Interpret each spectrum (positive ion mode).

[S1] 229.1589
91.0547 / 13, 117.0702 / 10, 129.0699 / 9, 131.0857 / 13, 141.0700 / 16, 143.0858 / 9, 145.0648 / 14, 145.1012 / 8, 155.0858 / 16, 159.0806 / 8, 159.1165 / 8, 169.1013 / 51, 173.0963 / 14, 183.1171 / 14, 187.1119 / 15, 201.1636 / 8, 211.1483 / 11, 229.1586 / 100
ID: Composition C16H21O+; not identified further. (p = 1.00). Elutes at 6.6 min.

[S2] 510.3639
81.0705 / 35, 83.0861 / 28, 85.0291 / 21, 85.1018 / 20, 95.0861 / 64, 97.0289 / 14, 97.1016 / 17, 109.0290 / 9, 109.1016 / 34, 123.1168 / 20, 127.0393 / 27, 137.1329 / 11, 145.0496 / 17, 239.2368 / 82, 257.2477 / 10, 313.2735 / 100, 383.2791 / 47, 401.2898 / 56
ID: Likely formula C25H48O9 ([M+NH4]+, ion C25H52NO9+). (p = 0.99). Elutes at 6.6 min.
Structure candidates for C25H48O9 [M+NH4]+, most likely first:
  CCCCCCCCCCCCCCCC(=O)OCC1OC(OCC(O)CO)C(O)C(O)C1O (0.19)
  not listed (0.81)

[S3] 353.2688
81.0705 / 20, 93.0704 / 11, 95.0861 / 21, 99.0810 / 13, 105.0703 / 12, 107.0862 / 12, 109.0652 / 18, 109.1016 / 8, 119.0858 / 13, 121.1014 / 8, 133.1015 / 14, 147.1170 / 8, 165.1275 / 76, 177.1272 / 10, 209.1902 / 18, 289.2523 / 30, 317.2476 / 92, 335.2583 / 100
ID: Fragment formulas: 335.2583 C21H35O3+, 317.2476 C21H33O2+, 165.1275 C11H17O+. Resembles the [M+H]+ spectrum of FA 18:2;O (m/z 297.2424); the precursor differs by +C3H4O. Likely C21H36O4, observed as [M+H]+. The scaffold is a hypothesis. Elutes at 6.7 min.

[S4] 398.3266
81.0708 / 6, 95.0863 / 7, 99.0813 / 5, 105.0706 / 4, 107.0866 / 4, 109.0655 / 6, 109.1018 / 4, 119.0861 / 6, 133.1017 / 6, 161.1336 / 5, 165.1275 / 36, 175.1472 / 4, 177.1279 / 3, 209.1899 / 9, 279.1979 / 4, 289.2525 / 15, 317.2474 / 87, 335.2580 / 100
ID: Fragment formulas: 335.2580 C21H35O3+, 317.2474 C21H33O2+, 289.2525 C20H33O+, 209.1899 C14H25O+, 165.1275 C11H17O+, 95.0863 C7H11+. Composition C23H44NO4+; not identified further. (p = 1.00). Elutes at 6.7 min.

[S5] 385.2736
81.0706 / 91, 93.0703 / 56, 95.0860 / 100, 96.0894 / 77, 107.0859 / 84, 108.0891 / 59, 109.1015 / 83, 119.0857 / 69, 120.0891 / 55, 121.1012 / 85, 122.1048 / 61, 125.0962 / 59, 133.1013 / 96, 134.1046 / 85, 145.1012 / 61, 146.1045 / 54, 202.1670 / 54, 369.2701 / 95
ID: Composition C25H37O3+; not identified further. (p = 0.92). Elutes at 6.8 min.

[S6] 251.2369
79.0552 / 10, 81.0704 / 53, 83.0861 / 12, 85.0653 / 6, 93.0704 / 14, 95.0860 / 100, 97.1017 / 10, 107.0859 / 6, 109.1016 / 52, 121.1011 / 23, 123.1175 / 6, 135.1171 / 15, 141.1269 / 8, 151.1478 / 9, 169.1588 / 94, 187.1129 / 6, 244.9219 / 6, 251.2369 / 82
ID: Fragment formulas: 169.1588 C11H21O+, 95.0860 C7H11+. Composition C17H31O+; not identified further. (p = 1.00). Elutes at 6.9 min.

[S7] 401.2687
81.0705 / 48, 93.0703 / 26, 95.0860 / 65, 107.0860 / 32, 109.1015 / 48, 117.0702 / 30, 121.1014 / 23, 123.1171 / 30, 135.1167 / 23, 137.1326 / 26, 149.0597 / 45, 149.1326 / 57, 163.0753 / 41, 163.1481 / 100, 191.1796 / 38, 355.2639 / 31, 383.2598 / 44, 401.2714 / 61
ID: Assigned ions: 163.1481 C12H19+, 95.0860 C7H11+. Composition C25H37O4+; not identified further. (p = 1.00). Elutes at 7.0 min.

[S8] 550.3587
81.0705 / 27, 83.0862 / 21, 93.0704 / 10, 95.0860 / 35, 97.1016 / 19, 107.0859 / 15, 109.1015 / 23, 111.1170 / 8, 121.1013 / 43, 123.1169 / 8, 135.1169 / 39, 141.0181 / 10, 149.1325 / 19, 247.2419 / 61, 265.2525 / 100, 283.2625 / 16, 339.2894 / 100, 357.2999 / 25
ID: Likely formula C27H48O10 ([M+NH4]+, ion C27H52NO10+). (p = 0.99). Elutes at 7.0 min.
Structure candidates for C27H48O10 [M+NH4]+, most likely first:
  CCCCCCCCC=CCCCCCCCC(=O)OCC(O)COC1OC(C(=O)O)C(O)C(O)C1O (in silico) (0.06)
  CCCCCCCCC=CCCCCCCCC(=O)OCC(CO)OC1OC(C(=O)O)C(O)C(O)C1O (in silico) (0.06)
  not listed (0.88)

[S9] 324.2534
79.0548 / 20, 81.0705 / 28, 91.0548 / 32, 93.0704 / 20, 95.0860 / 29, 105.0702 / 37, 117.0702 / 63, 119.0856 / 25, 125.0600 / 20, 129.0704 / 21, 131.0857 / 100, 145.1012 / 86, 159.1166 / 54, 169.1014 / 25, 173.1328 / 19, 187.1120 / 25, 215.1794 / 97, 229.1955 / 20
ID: Likely formula C19H30O3 ([M+NH4]+, ion C19H34NO3+). (p = 0.85). Elutes at 7.1 min.
Structure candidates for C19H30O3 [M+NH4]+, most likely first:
  CC12CC(O)C3C(CCC4CC(O)CCC43C)C1CCC2=O (0.15)
  not listed (0.85)

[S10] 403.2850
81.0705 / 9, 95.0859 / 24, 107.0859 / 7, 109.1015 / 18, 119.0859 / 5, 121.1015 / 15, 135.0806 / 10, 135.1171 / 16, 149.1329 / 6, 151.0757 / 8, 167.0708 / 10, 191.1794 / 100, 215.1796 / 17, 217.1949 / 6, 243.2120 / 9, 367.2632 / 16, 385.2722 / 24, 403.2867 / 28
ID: Composition C25H39O4+; not identified further. (p = 0.96). Elutes at 7.1 min.

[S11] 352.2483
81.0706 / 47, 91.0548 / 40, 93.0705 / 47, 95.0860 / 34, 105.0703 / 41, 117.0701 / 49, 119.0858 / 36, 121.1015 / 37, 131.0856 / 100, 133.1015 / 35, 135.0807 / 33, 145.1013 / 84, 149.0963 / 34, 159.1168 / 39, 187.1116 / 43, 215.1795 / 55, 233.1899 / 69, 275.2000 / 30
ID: Likely formula C20H30O4 ([M+NH4]+, ion C20H34NO4+). (p = 0.96). Elutes at 7.2 min.

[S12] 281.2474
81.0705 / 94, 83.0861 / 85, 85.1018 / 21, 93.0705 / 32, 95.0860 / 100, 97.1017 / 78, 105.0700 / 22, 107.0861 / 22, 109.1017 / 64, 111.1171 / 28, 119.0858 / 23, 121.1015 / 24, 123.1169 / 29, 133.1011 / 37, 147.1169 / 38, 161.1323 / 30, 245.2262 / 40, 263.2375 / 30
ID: Composition C18H33O2+; not identified further. (p = 1.00). Elutes at 7.5 min.

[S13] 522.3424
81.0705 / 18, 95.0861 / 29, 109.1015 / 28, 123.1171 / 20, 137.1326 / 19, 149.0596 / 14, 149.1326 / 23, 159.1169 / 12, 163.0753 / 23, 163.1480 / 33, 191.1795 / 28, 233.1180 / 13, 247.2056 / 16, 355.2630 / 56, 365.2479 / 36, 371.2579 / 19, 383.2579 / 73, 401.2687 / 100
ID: Likely formula C29H44O7 ([M+NH4]+, ion C29H48NO7+). Likely class: Prenol lipids. (p = 0.98). Elutes at 7.6 min.

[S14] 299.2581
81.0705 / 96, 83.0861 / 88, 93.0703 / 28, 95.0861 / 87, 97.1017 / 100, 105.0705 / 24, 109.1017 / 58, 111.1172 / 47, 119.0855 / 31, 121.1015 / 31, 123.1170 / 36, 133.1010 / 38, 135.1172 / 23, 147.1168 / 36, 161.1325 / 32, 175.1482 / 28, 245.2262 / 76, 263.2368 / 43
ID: Main product ions: 245.2262 C18H29+, 109.1017 C8H13+, 97.1017 C7H13+, 95.0861 C7H11+, 83.0861 C6H11+, 81.0705 C6H9+. Composition C18H35O3+; not identified further. (p = 1.00). Elutes at 7.6 min.

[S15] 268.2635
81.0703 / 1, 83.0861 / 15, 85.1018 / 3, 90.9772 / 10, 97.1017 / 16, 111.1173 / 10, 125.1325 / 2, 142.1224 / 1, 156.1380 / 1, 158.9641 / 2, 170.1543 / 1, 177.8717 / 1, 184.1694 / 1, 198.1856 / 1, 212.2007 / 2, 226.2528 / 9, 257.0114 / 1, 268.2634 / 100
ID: Likely formula C17H33NO ([M+H]+, ion C17H34NO+). (p = 0.82). Elutes at 7.6 min.
Structure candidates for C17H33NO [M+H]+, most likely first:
  N-[(E)-pentadec-2-enyl]acetamide, CCCCCCCCCCCCC=CCNC(C)=O (0.30)
  not listed (0.70)

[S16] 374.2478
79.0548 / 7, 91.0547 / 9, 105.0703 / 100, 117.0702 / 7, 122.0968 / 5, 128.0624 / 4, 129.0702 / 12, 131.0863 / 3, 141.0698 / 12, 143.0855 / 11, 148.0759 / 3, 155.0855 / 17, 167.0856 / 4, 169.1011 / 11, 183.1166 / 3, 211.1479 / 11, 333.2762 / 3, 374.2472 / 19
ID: Composition C26H32NO+; not identified further. (p = 0.98). Elutes at 7.6 min.

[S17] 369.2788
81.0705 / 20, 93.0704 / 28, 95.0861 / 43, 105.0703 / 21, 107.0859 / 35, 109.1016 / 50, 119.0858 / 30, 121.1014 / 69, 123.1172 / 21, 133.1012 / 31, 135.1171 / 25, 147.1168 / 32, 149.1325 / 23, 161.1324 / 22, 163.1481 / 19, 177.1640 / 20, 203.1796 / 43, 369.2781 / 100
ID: Fragments: 203.1796 C15H23+, 147.1168 C11H15+, 121.1014 C9H13+, 109.1016 C8H13+, 107.0859 C8H11+, 95.0861 C7H11+. Composition C25H37O2+; not identified further. (p = 1.00). Elutes at 7.6 min.

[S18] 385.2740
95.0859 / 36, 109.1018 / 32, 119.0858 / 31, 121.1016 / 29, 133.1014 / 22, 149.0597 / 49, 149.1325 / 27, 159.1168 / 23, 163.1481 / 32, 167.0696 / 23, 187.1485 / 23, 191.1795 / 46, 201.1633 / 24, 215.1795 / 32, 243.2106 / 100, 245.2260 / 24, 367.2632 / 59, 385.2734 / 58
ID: Assigned ions: 367.2632 C25H35O2+, 243.2106 C18H27+, 149.0597 C9H9O2+. Composition C25H37O3+; not identified further. (p = 1.00). Elutes at 7.7 min.

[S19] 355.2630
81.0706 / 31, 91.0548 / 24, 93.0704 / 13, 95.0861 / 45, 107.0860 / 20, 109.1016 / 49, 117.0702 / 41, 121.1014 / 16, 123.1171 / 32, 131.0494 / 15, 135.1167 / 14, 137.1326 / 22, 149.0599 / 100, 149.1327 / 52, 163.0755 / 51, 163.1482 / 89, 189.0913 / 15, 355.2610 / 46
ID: Composition C24H35O2+; not identified further. (p = 0.99). Elutes at 7.9 min.

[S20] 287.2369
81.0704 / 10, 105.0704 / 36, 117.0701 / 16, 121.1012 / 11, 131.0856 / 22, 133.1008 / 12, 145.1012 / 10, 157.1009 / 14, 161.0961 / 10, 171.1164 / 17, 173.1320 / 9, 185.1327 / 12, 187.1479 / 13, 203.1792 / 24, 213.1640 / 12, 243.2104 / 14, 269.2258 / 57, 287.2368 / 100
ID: Composition C20H31O+; not identified further. (p = 1.00). Elutes at 8.4 min.

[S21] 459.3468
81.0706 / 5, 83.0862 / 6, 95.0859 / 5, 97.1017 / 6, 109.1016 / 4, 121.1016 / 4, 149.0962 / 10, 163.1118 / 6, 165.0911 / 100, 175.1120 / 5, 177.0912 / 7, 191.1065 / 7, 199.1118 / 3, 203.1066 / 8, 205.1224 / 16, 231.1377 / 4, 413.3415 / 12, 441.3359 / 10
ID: Fragment formulas: 441.3359 C29H45O3+, 413.3415 C28H45O2+, 205.1224 C13H17O2+, 203.1066 C13H15O2+, 165.0911 C10H13O2+, 149.0962 C10H13O+. Composition C29H47O4+; not identified further. (p = 1.00). Elutes at 8.6 min.

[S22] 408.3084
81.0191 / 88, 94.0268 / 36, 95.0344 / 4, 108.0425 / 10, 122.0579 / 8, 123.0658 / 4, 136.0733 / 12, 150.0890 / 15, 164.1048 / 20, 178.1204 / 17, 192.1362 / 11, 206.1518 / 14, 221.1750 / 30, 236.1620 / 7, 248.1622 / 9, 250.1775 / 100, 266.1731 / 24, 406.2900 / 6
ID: No annotation. Elutes at 9.0 min.

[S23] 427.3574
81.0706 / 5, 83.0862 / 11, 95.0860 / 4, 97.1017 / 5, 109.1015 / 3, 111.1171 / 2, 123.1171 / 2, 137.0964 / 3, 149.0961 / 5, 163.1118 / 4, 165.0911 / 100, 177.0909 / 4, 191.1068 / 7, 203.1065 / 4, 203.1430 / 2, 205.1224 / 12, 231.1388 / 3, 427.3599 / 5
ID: Composition C29H47O2+; not identified further. Likely class: Prenol lipids. (p = 1.00). Elutes at 9.1 min.

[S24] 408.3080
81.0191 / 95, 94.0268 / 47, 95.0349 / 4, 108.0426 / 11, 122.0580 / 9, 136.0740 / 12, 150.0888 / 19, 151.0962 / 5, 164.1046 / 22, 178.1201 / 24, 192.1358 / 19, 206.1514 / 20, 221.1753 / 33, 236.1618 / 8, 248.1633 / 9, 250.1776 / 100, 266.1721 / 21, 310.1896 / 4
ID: Not annotated. Elutes at 9.1 min.

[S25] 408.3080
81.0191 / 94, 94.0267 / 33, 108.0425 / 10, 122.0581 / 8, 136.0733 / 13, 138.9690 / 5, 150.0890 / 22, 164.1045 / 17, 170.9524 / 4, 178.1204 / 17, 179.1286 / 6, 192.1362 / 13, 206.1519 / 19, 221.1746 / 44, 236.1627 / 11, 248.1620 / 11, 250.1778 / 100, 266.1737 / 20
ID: No confident match or formula. Elutes at 9.2 min.

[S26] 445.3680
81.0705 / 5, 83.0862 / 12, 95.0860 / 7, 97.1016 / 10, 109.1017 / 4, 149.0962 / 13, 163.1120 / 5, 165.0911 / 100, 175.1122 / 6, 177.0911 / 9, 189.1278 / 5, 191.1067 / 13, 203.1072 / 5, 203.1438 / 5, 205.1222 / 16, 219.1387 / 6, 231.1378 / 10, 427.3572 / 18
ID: Peaks explained: 427.3572 C29H47O2+, 165.0911 C10H13O2+. Composition C29H49O3+; not identified further. (p = 1.00). Elutes at 9.4 min.

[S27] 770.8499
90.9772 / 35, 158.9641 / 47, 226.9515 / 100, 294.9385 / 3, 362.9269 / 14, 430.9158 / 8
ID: Not annotated. Elutes at 9.5 min.

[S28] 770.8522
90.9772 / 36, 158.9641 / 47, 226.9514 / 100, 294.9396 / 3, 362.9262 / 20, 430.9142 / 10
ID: No confident match or formula. Elutes at 9.5 min.

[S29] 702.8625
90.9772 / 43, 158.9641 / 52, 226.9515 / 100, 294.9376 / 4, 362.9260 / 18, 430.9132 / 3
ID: No annotation. Elutes at 9.5 min.

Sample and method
Species: Stachytarpheta cayennensis
Instrument: Q Exactive
Extract: methanol-water (4:1)
Method: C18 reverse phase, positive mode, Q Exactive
Latitude and longitude as deposited: 21.64 N, 158.07 W
Material: plant
Data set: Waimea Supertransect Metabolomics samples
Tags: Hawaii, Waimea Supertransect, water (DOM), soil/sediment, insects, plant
